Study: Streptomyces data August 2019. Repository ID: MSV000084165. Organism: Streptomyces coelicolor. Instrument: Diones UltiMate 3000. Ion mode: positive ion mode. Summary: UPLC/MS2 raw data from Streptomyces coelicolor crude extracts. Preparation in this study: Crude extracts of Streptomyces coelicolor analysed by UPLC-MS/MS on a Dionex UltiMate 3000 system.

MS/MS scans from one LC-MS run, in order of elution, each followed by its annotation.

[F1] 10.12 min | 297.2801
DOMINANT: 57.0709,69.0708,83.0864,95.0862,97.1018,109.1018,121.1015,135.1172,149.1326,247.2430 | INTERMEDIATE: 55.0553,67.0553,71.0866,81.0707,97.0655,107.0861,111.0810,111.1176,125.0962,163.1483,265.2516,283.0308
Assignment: Ion formula C19H37O2+; adduct and structure open. Likely class: Fatty Acyls.
Assigned peaks: 55.0553 C4H7+; 57.0709 C4H9+; 67.0553 C5H7+; 69.0708 C5H9+; 71.0866 C5H11+; 81.0707 C6H9+; 83.0864 C6H11+; 95.0862 C7H11+; 97.0655 C6H9O+; 97.1018 C7H13+; 107.0861 C8H11+; 109.1018 C8H13+; 111.0810 C7H11O+; 111.1176 C8H15+; 121.1015 C9H13+; 125.0962 C8H13O+; 135.1172 C10H15+; 149.1326 C11H17+; 163.1483 C12H19+; 247.2430 C18H31+

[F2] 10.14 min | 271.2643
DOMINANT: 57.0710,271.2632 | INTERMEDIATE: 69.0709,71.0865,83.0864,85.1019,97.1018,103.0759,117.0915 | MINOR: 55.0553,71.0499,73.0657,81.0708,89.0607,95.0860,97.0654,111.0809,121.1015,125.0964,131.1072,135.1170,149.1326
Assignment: Ion C17H35O2+, likely [M+H]+ of C17H34O2; structure open.
Candidates for C17H34O2 [M+H]+, with the chance of each: 38% Methyl hexadecanoate, CCCCCCCCCCCCCCCC(=O)OC; 62% other
Assigned peaks: 55.0553 C4H7+; 57.0710 C4H9+; 69.0709 C5H9+; 71.0499 C4H7O+; 71.0865 C5H11+; 73.0657 C4H9O+; 81.0708 C6H9+; 83.0864 C6H11+; 85.1019 C6H13+; 95.0860 C7H11+; 97.0654 C6H9O+; 97.1018 C7H13+; 103.0759 C5H11O2+; 111.0809 C7H11O+; 117.0915 C6H13O2+; 121.1015 C9H13+; 125.0964 C8H13O+; 131.1072 C7H15O2+; 135.1170 C10H15+; 149.1326 C11H17+; 271.2632 C17H35O2+ (precursor)

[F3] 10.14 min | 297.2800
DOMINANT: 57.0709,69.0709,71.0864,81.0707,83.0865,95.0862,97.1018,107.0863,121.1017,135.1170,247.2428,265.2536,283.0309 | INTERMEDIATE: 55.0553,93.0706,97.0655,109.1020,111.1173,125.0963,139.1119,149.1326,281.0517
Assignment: Ion formula C19H37O2+; adduct and structure open. Likely class: Fatty Acyls.
Assigned peaks: 55.0553 C4H7+; 57.0709 C4H9+; 69.0709 C5H9+; 71.0864 C5H11+; 81.0707 C6H9+; 83.0865 C6H11+; 93.0706 C7H9+; 95.0862 C7H11+; 97.0655 C6H9O+; 97.1018 C7H13+; 107.0863 C8H11+; 109.1020 C8H13+; 111.1173 C8H15+; 121.1017 C9H13+; 125.0963 C8H13O+; 135.1170 C10H15+; 139.1119 C9H15O+; 149.1326 C11H17+; 247.2428 C18H31+; 265.2536 C18H33O+

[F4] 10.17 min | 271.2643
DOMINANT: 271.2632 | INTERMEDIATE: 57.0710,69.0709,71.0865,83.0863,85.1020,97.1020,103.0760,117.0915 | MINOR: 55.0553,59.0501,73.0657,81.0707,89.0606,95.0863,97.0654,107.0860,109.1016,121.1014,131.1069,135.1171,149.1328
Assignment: Ion C17H35O2+, likely [M+H]+ of C17H34O2; structure open. Likely class: Fatty Acyls.
Candidates for C17H34O2 [M+H]+, with the chance of each: 38% Methyl hexadecanoate, CCCCCCCCCCCCCCCC(=O)OC; 62% other
Assigned peaks: 55.0553 C4H7+; 57.0710 C4H9+; 59.0501 C3H7O+; 69.0709 C5H9+; 71.0865 C5H11+; 73.0657 C4H9O+; 81.0707 C6H9+; 83.0863 C6H11+; 85.1020 C6H13+; 95.0863 C7H11+; 97.0654 C6H9O+; 97.1020 C7H13+; 103.0760 C5H11O2+; 107.0860 C8H11+; 109.1016 C8H13+; 117.0915 C6H13O2+; 121.1014 C9H13+; 131.1069 C7H15O2+; 135.1171 C10H15+; 149.1328 C11H17+; 271.2632 C17H35O2+ (precursor)

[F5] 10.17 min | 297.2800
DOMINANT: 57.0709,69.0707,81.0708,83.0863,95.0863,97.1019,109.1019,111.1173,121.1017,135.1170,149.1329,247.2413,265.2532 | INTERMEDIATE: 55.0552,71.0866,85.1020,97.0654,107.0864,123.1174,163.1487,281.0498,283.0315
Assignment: Ion formula C19H37O2+; adduct and structure open. Likely class: Fatty Acyls.
Assigned peaks: 55.0552 C4H7+; 57.0709 C4H9+; 69.0707 C5H9+; 71.0866 C5H11+; 81.0708 C6H9+; 83.0863 C6H11+; 85.1020 C6H13+; 95.0863 C7H11+; 97.0654 C6H9O+; 97.1019 C7H13+; 107.0864 C8H11+; 109.1019 C8H13+; 111.1173 C8H15+; 121.1017 C9H13+; 123.1174 C9H15+; 135.1170 C10H15+; 149.1329 C11H17+; 163.1487 C12H19+; 265.2532 C18H33O+

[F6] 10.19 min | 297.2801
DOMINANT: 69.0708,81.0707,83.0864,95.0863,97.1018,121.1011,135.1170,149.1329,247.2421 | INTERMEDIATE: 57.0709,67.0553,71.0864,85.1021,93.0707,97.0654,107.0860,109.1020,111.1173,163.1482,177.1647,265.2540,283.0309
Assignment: Ion formula C19H37O2+; adduct and structure open. Likely class: Fatty Acyls.
Assigned peaks: 57.0709 C4H9+; 67.0553 C5H7+; 69.0708 C5H9+; 71.0864 C5H11+; 81.0707 C6H9+; 83.0864 C6H11+; 85.1021 C6H13+; 93.0707 C7H9+; 95.0863 C7H11+; 97.0654 C6H9O+; 97.1018 C7H13+; 107.0860 C8H11+; 109.1020 C8H13+; 111.1173 C8H15+; 121.1011 C9H13+; 135.1170 C10H15+; 149.1329 C11H17+; 163.1482 C12H19+; 265.2540 C18H33O+

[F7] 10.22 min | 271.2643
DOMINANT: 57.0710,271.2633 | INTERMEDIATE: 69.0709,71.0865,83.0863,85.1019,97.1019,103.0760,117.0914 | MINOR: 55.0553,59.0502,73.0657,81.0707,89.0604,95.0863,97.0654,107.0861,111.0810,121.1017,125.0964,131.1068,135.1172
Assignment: Ion C17H35O2+, likely [M+H]+ of C17H34O2; structure open.
Candidates for C17H34O2 [M+H]+, with the chance of each: 38% Methyl hexadecanoate, CCCCCCCCCCCCCCCC(=O)OC; 62% other
Assigned peaks: 55.0553 C4H7+; 57.0710 C4H9+; 59.0502 C3H7O+; 69.0709 C5H9+; 71.0865 C5H11+; 73.0657 C4H9O+; 81.0707 C6H9+; 83.0863 C6H11+; 85.1019 C6H13+; 95.0863 C7H11+; 97.0654 C6H9O+; 97.1019 C7H13+; 103.0760 C5H11O2+; 107.0861 C8H11+; 111.0810 C7H11O+; 117.0914 C6H13O2+; 121.1017 C9H13+; 125.0964 C8H13O+; 131.1068 C7H15O2+; 135.1172 C10H15+; 271.2633 C17H35O2+ (precursor)

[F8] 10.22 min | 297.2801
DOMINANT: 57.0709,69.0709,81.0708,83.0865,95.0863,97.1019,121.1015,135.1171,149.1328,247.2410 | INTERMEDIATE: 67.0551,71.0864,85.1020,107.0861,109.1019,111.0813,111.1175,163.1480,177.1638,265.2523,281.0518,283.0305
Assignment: Ion formula C19H37O2+; adduct and structure open. Likely class: Fatty Acyls.
Assigned peaks: 57.0709 C4H9+; 67.0551 C5H7+; 69.0709 C5H9+; 71.0864 C5H11+; 81.0708 C6H9+; 83.0865 C6H11+; 85.1020 C6H13+; 95.0863 C7H11+; 97.1019 C7H13+; 107.0861 C8H11+; 109.1019 C8H13+; 111.0813 C7H11O+; 111.1175 C8H15+; 121.1015 C9H13+; 135.1171 C10H15+; 149.1328 C11H17+

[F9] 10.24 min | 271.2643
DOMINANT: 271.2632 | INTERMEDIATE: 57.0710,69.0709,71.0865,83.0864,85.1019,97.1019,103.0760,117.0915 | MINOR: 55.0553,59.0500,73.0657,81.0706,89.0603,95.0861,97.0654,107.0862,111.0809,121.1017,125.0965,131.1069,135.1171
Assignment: Ion C17H35O2+, likely [M+H]+ of C17H34O2; structure open. Likely class: Fatty Acyls.
Candidates for C17H34O2 [M+H]+, with the chance of each: 38% Methyl hexadecanoate, CCCCCCCCCCCCCCCC(=O)OC; 62% other
Assigned peaks: 55.0553 C4H7+; 57.0710 C4H9+; 59.0500 C3H7O+; 69.0709 C5H9+; 71.0865 C5H11+; 73.0657 C4H9O+; 81.0706 C6H9+; 83.0864 C6H11+; 85.1019 C6H13+; 95.0861 C7H11+; 97.0654 C6H9O+; 97.1019 C7H13+; 103.0760 C5H11O2+; 107.0862 C8H11+; 111.0809 C7H11O+; 117.0915 C6H13O2+; 121.1017 C9H13+; 125.0965 C8H13O+; 131.1069 C7H15O2+; 135.1171 C10H15+; 271.2632 C17H35O2+ (precursor)

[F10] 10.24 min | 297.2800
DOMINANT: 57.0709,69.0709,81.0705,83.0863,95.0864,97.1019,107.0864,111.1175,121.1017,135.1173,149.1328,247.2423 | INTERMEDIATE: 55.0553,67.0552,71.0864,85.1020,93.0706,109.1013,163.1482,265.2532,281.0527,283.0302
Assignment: Ion formula C19H37O2+; adduct and structure open.
Assigned peaks: 55.0553 C4H7+; 57.0709 C4H9+; 67.0552 C5H7+; 69.0709 C5H9+; 71.0864 C5H11+; 81.0705 C6H9+; 83.0863 C6H11+; 85.1020 C6H13+; 93.0706 C7H9+; 95.0864 C7H11+; 97.1019 C7H13+; 107.0864 C8H11+; 109.1013 C8H13+; 111.1175 C8H15+; 121.1017 C9H13+; 135.1173 C10H15+; 149.1328 C11H17+; 163.1482 C12H19+; 265.2532 C18H33O+

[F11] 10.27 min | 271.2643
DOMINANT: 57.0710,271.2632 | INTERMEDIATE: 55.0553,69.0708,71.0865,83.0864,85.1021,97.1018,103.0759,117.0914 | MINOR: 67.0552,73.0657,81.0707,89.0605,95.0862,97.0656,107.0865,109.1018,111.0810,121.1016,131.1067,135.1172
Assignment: Ion C17H35O2+, likely [M+H]+ of C17H34O2; structure open. Likely class: Fatty Acyls.
Candidates for C17H34O2 [M+H]+, with the chance of each: 38% Methyl hexadecanoate, CCCCCCCCCCCCCCCC(=O)OC; 62% other
Assigned peaks: 55.0553 C4H7+; 57.0710 C4H9+; 67.0552 C5H7+; 69.0708 C5H9+; 71.0865 C5H11+; 73.0657 C4H9O+; 81.0707 C6H9+; 83.0864 C6H11+; 85.1021 C6H13+; 95.0862 C7H11+; 97.0656 C6H9O+; 97.1018 C7H13+; 103.0759 C5H11O2+; 107.0865 C8H11+; 109.1018 C8H13+; 111.0810 C7H11O+; 117.0914 C6H13O2+; 121.1016 C9H13+; 131.1067 C7H15O2+; 135.1172 C10H15+; 271.2632 C17H35O2+ (precursor)

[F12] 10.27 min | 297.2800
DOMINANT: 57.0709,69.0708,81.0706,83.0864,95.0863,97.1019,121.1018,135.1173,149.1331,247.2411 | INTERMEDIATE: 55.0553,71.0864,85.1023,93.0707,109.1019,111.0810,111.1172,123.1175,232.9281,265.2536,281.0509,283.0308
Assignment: Ion formula C19H37O2+; adduct and structure open. Likely class: Fatty Acyls.
Assigned peaks: 55.0553 C4H7+; 57.0709 C4H9+; 69.0708 C5H9+; 71.0864 C5H11+; 81.0706 C6H9+; 83.0864 C6H11+; 85.1023 C6H13+; 93.0707 C7H9+; 95.0863 C7H11+; 97.1019 C7H13+; 109.1019 C8H13+; 111.0810 C7H11O+; 111.1172 C8H15+; 121.1018 C9H13+; 123.1175 C9H15+; 135.1173 C10H15+; 149.1331 C11H17+; 265.2536 C18H33O+

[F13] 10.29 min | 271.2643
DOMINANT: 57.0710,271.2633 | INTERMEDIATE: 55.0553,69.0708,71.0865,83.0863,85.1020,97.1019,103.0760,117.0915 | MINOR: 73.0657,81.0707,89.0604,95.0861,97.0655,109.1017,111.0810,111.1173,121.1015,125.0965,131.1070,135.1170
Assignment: Ion C17H35O2+, likely [M+H]+ of C17H34O2; structure open. Likely class: Fatty Acyls.
Candidates for C17H34O2 [M+H]+, with the chance of each: 38% Methyl hexadecanoate, CCCCCCCCCCCCCCCC(=O)OC; 62% other
Assigned peaks: 55.0553 C4H7+; 57.0710 C4H9+; 69.0708 C5H9+; 71.0865 C5H11+; 73.0657 C4H9O+; 81.0707 C6H9+; 83.0863 C6H11+; 85.1020 C6H13+; 95.0861 C7H11+; 97.0655 C6H9O+; 97.1019 C7H13+; 103.0760 C5H11O2+; 109.1017 C8H13+; 111.0810 C7H11O+; 111.1173 C8H15+; 117.0915 C6H13O2+; 121.1015 C9H13+; 125.0965 C8H13O+; 131.1070 C7H15O2+; 135.1170 C10H15+; 271.2633 C17H35O2+ (precursor)

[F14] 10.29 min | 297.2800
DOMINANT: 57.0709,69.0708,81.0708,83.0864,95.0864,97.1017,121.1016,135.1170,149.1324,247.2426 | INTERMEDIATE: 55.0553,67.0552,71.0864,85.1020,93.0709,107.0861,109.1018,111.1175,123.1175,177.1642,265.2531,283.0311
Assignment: Ion formula C19H37O2+; adduct and structure open. Likely class: Fatty Acyls.
Assigned peaks: 55.0553 C4H7+; 57.0709 C4H9+; 67.0552 C5H7+; 69.0708 C5H9+; 71.0864 C5H11+; 81.0708 C6H9+; 83.0864 C6H11+; 85.1020 C6H13+; 93.0709 C7H9+; 95.0864 C7H11+; 97.1017 C7H13+; 107.0861 C8H11+; 109.1018 C8H13+; 111.1175 C8H15+; 121.1016 C9H13+; 123.1175 C9H15+; 135.1170 C10H15+; 149.1324 C11H17+; 247.2426 C18H31+

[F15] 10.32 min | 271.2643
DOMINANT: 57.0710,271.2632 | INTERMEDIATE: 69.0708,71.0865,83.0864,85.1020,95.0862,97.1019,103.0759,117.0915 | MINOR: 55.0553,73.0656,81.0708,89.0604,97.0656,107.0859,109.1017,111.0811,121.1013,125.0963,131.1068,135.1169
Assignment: Ion C17H35O2+, likely [M+H]+ of C17H34O2; structure open. Likely class: Fatty Acyls.
Candidates for C17H34O2 [M+H]+, with the chance of each: 38% Methyl hexadecanoate, CCCCCCCCCCCCCCCC(=O)OC; 62% other
Assigned peaks: 55.0553 C4H7+; 57.0710 C4H9+; 69.0708 C5H9+; 71.0865 C5H11+; 73.0656 C4H9O+; 81.0708 C6H9+; 83.0864 C6H11+; 85.1020 C6H13+; 95.0862 C7H11+; 97.0656 C6H9O+; 97.1019 C7H13+; 103.0759 C5H11O2+; 107.0859 C8H11+; 109.1017 C8H13+; 111.0811 C7H11O+; 117.0915 C6H13O2+; 121.1013 C9H13+; 125.0963 C8H13O+; 131.1068 C7H15O2+; 135.1169 C10H15+; 271.2632 C17H35O2+ (precursor)

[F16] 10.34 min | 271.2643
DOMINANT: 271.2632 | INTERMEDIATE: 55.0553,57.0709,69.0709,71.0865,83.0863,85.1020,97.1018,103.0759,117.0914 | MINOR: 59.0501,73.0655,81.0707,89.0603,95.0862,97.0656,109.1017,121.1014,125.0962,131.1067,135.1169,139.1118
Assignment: Ion C17H35O2+, likely [M+H]+ of C17H34O2; structure open. Likely class: Fatty Acyls.
Candidates for C17H34O2 [M+H]+, with the chance of each: 38% Methyl hexadecanoate, CCCCCCCCCCCCCCCC(=O)OC; 62% other
Assigned peaks: 55.0553 C4H7+; 57.0709 C4H9+; 59.0501 C3H7O+; 69.0709 C5H9+; 71.0865 C5H11+; 73.0655 C4H9O+; 81.0707 C6H9+; 83.0863 C6H11+; 85.1020 C6H13+; 95.0862 C7H11+; 97.0656 C6H9O+; 97.1018 C7H13+; 103.0759 C5H11O2+; 109.1017 C8H13+; 117.0914 C6H13O2+; 121.1014 C9H13+; 125.0962 C8H13O+; 131.1067 C7H15O2+; 135.1169 C10H15+; 139.1118 C9H15O+; 271.2632 C17H35O2+ (precursor)

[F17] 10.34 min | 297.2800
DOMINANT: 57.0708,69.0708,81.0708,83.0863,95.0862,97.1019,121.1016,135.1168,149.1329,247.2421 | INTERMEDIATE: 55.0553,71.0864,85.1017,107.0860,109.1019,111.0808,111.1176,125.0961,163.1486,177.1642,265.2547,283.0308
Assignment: Ion formula C19H37O2+; adduct and structure open.
Assigned peaks: 55.0553 C4H7+; 57.0708 C4H9+; 69.0708 C5H9+; 71.0864 C5H11+; 81.0708 C6H9+; 83.0863 C6H11+; 85.1017 C6H13+; 95.0862 C7H11+; 97.1019 C7H13+; 107.0860 C8H11+; 109.1019 C8H13+; 111.0808 C7H11O+; 111.1176 C8H15+; 121.1016 C9H13+; 125.0961 C8H13O+; 135.1168 C10H15+; 149.1329 C11H17+; 163.1486 C12H19+; 265.2547 C18H33O+

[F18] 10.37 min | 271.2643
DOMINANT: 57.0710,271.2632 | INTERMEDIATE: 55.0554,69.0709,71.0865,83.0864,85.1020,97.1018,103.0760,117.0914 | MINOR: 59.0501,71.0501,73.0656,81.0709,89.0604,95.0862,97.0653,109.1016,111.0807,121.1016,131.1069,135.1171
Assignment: Ion C17H35O2+, likely [M+H]+ of C17H34O2; structure open.
Candidates for C17H34O2 [M+H]+, with the chance of each: 38% Methyl hexadecanoate, CCCCCCCCCCCCCCCC(=O)OC; 62% other
Assigned peaks: 55.0554 C4H7+; 57.0710 C4H9+; 59.0501 C3H7O+; 69.0709 C5H9+; 71.0501 C4H7O+; 71.0865 C5H11+; 73.0656 C4H9O+; 81.0709 C6H9+; 83.0864 C6H11+; 85.1020 C6H13+; 95.0862 C7H11+; 97.0653 C6H9O+; 97.1018 C7H13+; 103.0760 C5H11O2+; 109.1016 C8H13+; 111.0807 C7H11O+; 117.0914 C6H13O2+; 121.1016 C9H13+; 131.1069 C7H15O2+; 135.1171 C10H15+; 271.2632 C17H35O2+ (precursor)

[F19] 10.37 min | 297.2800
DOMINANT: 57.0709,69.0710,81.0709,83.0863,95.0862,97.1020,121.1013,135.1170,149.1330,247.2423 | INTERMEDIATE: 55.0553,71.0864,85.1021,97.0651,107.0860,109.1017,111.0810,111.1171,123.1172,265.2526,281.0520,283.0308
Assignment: Ion formula C19H37O2+; adduct and structure open.
Assigned peaks: 55.0553 C4H7+; 57.0709 C4H9+; 69.0710 C5H9+; 71.0864 C5H11+; 81.0709 C6H9+; 83.0863 C6H11+; 85.1021 C6H13+; 95.0862 C7H11+; 97.0651 C6H9O+; 97.1020 C7H13+; 107.0860 C8H11+; 109.1017 C8H13+; 111.0810 C7H11O+; 111.1171 C8H15+; 121.1013 C9H13+; 123.1172 C9H15+; 135.1170 C10H15+; 149.1330 C11H17+

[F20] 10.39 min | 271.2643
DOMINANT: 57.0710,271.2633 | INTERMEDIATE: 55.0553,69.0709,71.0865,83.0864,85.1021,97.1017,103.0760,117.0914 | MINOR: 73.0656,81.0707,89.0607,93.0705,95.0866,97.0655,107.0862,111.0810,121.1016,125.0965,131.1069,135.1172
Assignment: Ion C17H35O2+, likely [M+H]+ of C17H34O2; structure open. Likely class: Fatty Acyls.
Candidates for C17H34O2 [M+H]+, with the chance of each: 38% Methyl hexadecanoate, CCCCCCCCCCCCCCCC(=O)OC; 62% other
Assigned peaks: 55.0553 C4H7+; 57.0710 C4H9+; 69.0709 C5H9+; 71.0865 C5H11+; 73.0656 C4H9O+; 81.0707 C6H9+; 83.0864 C6H11+; 85.1021 C6H13+; 93.0705 C7H9+; 95.0866 C7H11+; 97.0655 C6H9O+; 97.1017 C7H13+; 103.0760 C5H11O2+; 107.0862 C8H11+; 111.0810 C7H11O+; 117.0914 C6H13O2+; 121.1016 C9H13+; 125.0965 C8H13O+; 131.1069 C7H15O2+; 135.1172 C10H15+; 271.2633 C17H35O2+ (precursor)

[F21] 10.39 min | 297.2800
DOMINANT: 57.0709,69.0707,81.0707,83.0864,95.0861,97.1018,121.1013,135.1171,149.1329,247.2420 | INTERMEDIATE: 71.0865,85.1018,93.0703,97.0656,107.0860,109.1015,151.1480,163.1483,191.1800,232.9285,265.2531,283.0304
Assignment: Ion formula C19H37O2+; adduct and structure open.
Assigned peaks: 57.0709 C4H9+; 69.0707 C5H9+; 71.0865 C5H11+; 81.0707 C6H9+; 83.0864 C6H11+; 85.1018 C6H13+; 93.0703 C7H9+; 95.0861 C7H11+; 97.0656 C6H9O+; 97.1018 C7H13+; 107.0860 C8H11+; 109.1015 C8H13+; 121.1013 C9H13+; 135.1171 C10H15+; 149.1329 C11H17+; 151.1480 C11H19+; 163.1483 C12H19+; 265.2531 C18H33O+

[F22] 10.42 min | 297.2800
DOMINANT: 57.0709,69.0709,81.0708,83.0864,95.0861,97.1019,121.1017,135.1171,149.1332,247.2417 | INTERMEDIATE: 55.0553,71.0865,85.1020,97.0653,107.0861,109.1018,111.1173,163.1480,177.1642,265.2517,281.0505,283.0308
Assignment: Ion formula C19H37O2+; adduct and structure open. Likely class: Fatty Acyls.
Assigned peaks: 55.0553 C4H7+; 57.0709 C4H9+; 69.0709 C5H9+; 71.0865 C5H11+; 81.0708 C6H9+; 83.0864 C6H11+; 85.1020 C6H13+; 95.0861 C7H11+; 97.0653 C6H9O+; 97.1019 C7H13+; 107.0861 C8H11+; 109.1018 C8H13+; 111.1173 C8H15+; 121.1017 C9H13+; 135.1171 C10H15+; 149.1332 C11H17+

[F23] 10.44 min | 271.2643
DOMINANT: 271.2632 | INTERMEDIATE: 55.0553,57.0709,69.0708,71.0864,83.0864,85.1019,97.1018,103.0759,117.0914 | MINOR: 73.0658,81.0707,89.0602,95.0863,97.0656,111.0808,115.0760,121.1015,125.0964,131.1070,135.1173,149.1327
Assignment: Ion C17H35O2+, likely [M+H]+ of C17H34O2; structure open. Likely class: Fatty Acyls.
Candidates for C17H34O2 [M+H]+, with the chance of each: 38% Methyl hexadecanoate, CCCCCCCCCCCCCCCC(=O)OC; 62% other
Assigned peaks: 55.0553 C4H7+; 57.0709 C4H9+; 69.0708 C5H9+; 71.0864 C5H11+; 73.0658 C4H9O+; 81.0707 C6H9+; 83.0864 C6H11+; 85.1019 C6H13+; 95.0863 C7H11+; 97.0656 C6H9O+; 97.1018 C7H13+; 103.0759 C5H11O2+; 111.0808 C7H11O+; 115.0760 C6H11O2+; 117.0914 C6H13O2+; 121.1015 C9H13+; 125.0964 C8H13O+; 131.1070 C7H15O2+; 135.1173 C10H15+; 149.1327 C11H17+; 271.2632 C17H35O2+ (precursor)

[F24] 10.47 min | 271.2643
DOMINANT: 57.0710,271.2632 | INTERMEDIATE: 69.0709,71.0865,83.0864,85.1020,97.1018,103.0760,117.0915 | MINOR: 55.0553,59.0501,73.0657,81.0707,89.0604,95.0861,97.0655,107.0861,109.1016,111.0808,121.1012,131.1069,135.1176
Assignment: Ion C17H35O2+, likely [M+H]+ of C17H34O2; structure open. Likely class: Fatty Acyls.
Candidates for C17H34O2 [M+H]+, with the chance of each: 38% Methyl hexadecanoate, CCCCCCCCCCCCCCCC(=O)OC; 62% other
Assigned peaks: 55.0553 C4H7+; 57.0710 C4H9+; 59.0501 C3H7O+; 69.0709 C5H9+; 71.0865 C5H11+; 73.0657 C4H9O+; 81.0707 C6H9+; 83.0864 C6H11+; 85.1020 C6H13+; 95.0861 C7H11+; 97.0655 C6H9O+; 97.1018 C7H13+; 103.0760 C5H11O2+; 107.0861 C8H11+; 109.1016 C8H13+; 111.0808 C7H11O+; 117.0915 C6H13O2+; 121.1012 C9H13+; 131.1069 C7H15O2+; 135.1176 C10H15+; 271.2632 C17H35O2+ (precursor)

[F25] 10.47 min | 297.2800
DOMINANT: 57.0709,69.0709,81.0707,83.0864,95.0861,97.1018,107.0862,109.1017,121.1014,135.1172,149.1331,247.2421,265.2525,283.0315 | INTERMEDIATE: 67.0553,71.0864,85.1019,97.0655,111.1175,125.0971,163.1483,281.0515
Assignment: Ion formula C19H37O2+; adduct and structure open. Likely class: Fatty Acyls.
Assigned peaks: 57.0709 C4H9+; 67.0553 C5H7+; 69.0709 C5H9+; 71.0864 C5H11+; 81.0707 C6H9+; 83.0864 C6H11+; 85.1019 C6H13+; 95.0861 C7H11+; 97.0655 C6H9O+; 97.1018 C7H13+; 107.0862 C8H11+; 109.1017 C8H13+; 111.1175 C8H15+; 121.1014 C9H13+; 125.0971 C8H13O+; 135.1172 C10H15+; 149.1331 C11H17+; 163.1483 C12H19+
